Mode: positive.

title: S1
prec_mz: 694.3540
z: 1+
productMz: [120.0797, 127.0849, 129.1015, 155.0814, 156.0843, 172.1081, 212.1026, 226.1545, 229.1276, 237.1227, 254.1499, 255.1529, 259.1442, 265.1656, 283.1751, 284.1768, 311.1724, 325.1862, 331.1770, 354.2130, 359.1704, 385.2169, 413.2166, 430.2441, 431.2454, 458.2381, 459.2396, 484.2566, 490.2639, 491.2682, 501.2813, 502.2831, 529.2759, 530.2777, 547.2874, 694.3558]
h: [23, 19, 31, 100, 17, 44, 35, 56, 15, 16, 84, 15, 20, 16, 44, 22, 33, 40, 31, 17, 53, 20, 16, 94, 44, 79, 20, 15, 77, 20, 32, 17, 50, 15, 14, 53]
Likely formula C35H47N7O8 ([M+H]+, ion C35H48N7O8+). Class: Polypeptides. Observed at 278 s.
Structure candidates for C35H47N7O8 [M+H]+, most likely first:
CC(NC(=O)C(NC(=O)CNC(=O)C1CCCN1C(=O)CNC(=O)C(N)Cc1ccccc1)C(C)C)C(=O)NC(Cc1ccccc1)C(=O)O (in silico) 0.22
other 0.78
Assigned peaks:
120.0797 = C8H10N+
155.0814 = C7H11N2O2+
172.1081 = C7H14N3O2+
212.1026 = C9H14N3O3+
226.1545 = C11H20N3O2+
229.1276 = C9H17N4O3+
237.1227 = C12H17N2O3+
254.1499 = C12H20N3O3+
259.1442 = C15H19N2O2+
265.1656 = C13H21N4O2+
284.1768 = C19H24O2+•
354.2130 = C16H28N5O4+
458.2381 = C23H32N5O5+
484.2566 = C30H34N3O3+
490.2639 = C24H36N5O6+
694.3558 = precursor

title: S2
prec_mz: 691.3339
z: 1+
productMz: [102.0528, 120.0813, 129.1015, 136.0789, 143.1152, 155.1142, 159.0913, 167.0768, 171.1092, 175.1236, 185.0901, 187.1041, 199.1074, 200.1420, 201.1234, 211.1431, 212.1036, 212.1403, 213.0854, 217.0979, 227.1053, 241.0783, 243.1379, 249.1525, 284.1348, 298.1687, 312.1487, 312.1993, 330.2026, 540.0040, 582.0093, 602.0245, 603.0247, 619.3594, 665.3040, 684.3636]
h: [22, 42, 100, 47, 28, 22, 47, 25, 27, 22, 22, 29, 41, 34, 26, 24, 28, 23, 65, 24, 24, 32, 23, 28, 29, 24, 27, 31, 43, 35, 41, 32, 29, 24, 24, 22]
Ion C39H44FN8OS+; neutral C39H43FN8OS, RDBE 22; structure open. Observed at 291 s.
Assigned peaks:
136.0789 = C5H14NOS+
175.1236 = C8H16FN2O+
200.1420 = C14H18N+
212.1036 = C7H11FN7+
213.0854 = C10H14FN2S+
249.1525 = C10H22FN4S+
284.1348 = C14H21FN2OS+•
312.1993 = C20H25FN2+•
330.2026 = C16H24N7O+

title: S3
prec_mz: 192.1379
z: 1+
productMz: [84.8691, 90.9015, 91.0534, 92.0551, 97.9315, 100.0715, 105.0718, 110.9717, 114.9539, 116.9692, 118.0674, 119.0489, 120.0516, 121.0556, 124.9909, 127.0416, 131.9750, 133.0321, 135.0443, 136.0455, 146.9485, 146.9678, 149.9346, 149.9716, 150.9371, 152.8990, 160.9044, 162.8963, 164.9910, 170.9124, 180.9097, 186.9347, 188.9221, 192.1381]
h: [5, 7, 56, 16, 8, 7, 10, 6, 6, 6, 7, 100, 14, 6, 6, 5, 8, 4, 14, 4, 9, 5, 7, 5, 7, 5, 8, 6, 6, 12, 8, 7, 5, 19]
The ion is C12H18NO+. Class: Benzene and substituted derivatives. Observed at 359 s.
Assigned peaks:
91.0534 = C7H7+
119.0489 = C8H7O+
192.1381 = precursor

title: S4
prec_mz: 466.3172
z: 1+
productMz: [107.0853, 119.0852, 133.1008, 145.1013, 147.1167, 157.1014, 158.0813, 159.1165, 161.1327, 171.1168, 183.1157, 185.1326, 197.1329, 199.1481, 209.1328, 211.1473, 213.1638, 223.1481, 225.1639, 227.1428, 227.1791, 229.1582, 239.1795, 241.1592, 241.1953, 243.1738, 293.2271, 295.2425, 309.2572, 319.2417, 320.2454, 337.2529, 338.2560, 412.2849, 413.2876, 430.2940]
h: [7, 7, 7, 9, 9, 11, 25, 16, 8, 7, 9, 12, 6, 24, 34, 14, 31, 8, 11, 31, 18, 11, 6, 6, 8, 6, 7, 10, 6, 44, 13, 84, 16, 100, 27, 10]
Level 2: glycocholic acid | C26H43NO6 | [M+H]+ | CC(CCC(=O)NCC(=O)O)C1CCC2C3C(O)CC4CC(O)CCC4(C)C3CC(O)C12C. Belongs to Lipids and lipid-like molecules > Steroids and steroid derivatives. Observed at 374 s.
Assigned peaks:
107.0853 = C8H11+
119.0852 = C9H11+
133.1008 = C10H13+
145.1013 = C11H13+
147.1167 = C11H15+
157.1014 = C12H13+
158.0813 = C7H12NO3+ (*C(C)CCC(=O)NCC(=O)O)
159.1165 = C12H15+
161.1327 = C12H17+
171.1168 = C13H15+
183.1157 = C14H15+
185.1326 = C14H17+
199.1481 = C15H19+
209.1328 = C16H17+
211.1473 = C16H19+
213.1638 = C16H21+
223.1481 = C17H19+
225.1639 = C17H21+
227.1428 = C16H19O+
227.1791 = C17H23+
229.1582 = C16H21O+
239.1795 = C18H23+
241.1953 = C18H25+
243.1738 = C17H23O+
319.2417 = C24H31+
337.2529 = C24H33O+
412.2849 = C26H38NO3+

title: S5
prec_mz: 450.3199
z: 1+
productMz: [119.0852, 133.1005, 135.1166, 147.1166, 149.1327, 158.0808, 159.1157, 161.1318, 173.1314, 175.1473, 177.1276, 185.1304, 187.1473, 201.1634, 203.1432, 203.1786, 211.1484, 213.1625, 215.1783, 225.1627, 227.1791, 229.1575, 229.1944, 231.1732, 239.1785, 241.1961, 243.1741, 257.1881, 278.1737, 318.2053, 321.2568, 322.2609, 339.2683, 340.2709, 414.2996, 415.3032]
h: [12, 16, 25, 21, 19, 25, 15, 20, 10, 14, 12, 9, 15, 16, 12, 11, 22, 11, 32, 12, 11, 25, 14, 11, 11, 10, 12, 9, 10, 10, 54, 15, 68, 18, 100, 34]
Putatively glycodeoxycholic acid (C26H43NO5, [M+H]+): CC(CCC(=O)NCC(=O)O)C1CCC2C3CCC4CC(O)CCC4(C)C3CC(O)C12C. Belongs to Steroids and steroid derivatives. Observed at 429 s.
Assigned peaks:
119.0852 = C9H11+
133.1005 = C10H13+
135.1166 = C10H15+
147.1166 = C11H15+
149.1327 = C11H17+
158.0808 = C7H12NO3+ (*C(C)CCC(=O)NCC(=O)O)
159.1157 = C12H15+
161.1318 = C12H17+
173.1314 = C13H17+
175.1473 = C13H19+
177.1276 = C12H17O+
187.1473 = C14H19+
201.1634 = C15H21+
203.1432 = C14H19O+
203.1786 = C15H23+
211.1484 = C16H19+
213.1625 = C16H21+
215.1783 = C16H23+
225.1627 = C17H21+
227.1791 = C17H23+
229.1575 = C16H21O+
229.1944 = C17H25+
231.1732 = C16H23O+
239.1785 = C18H23+
243.1741 = C17H23O+
257.1881 = C18H25O+
321.2568 = C24H33+
339.2683 = C24H35O+
414.2996 = C26H40NO3+

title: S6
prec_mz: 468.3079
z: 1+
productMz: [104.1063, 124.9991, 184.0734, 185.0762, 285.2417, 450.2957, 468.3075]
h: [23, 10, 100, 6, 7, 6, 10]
[M+H]+ of LPC 14:0, C22H46NO7P (rule-based lipid annotation). Observed at 477 s.
Assigned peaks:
104.1063 = C5H14NO+
124.9991 = C2H6O4P+
184.0734 = C5H15NO4P+
285.2417 = C17H33O3+
450.2957 = C22H45NO6P+
468.3075 = precursor

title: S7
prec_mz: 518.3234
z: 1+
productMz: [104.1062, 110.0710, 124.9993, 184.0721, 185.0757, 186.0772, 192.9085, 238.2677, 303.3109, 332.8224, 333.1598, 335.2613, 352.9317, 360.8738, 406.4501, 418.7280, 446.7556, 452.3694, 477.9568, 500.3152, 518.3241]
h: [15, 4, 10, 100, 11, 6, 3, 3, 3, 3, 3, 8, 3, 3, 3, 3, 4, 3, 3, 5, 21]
[M+H]+ of LPC 18:3, C26H48NO7P (rule-based lipid annotation). Observed at 487 s.
Assigned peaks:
104.1062 = C5H14NO+
124.9993 = C2H6O4P+
184.0721 = C5H15NO4P+
518.3241 = precursor

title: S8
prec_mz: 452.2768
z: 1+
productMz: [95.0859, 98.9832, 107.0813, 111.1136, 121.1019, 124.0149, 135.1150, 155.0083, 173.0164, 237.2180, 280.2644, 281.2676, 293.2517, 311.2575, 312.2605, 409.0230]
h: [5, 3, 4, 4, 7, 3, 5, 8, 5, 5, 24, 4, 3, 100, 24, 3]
LPE 16:1, C21H42NO7P, [M+H]+; lysophosphatidylethanolamine by its class-specific fragments. Observed at 490 s.
Assigned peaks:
95.0859 = C7H11+
311.2575 = C19H35O3+

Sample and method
Source: Homo sapiens
Mass spectrometer: maXis
Preparation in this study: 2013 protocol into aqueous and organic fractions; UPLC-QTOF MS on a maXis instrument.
Method: aqueous extract, maXis
Material: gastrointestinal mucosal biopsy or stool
Dataset: Human dataset
Tags: Human, Gastrointestinal tract
MassIVE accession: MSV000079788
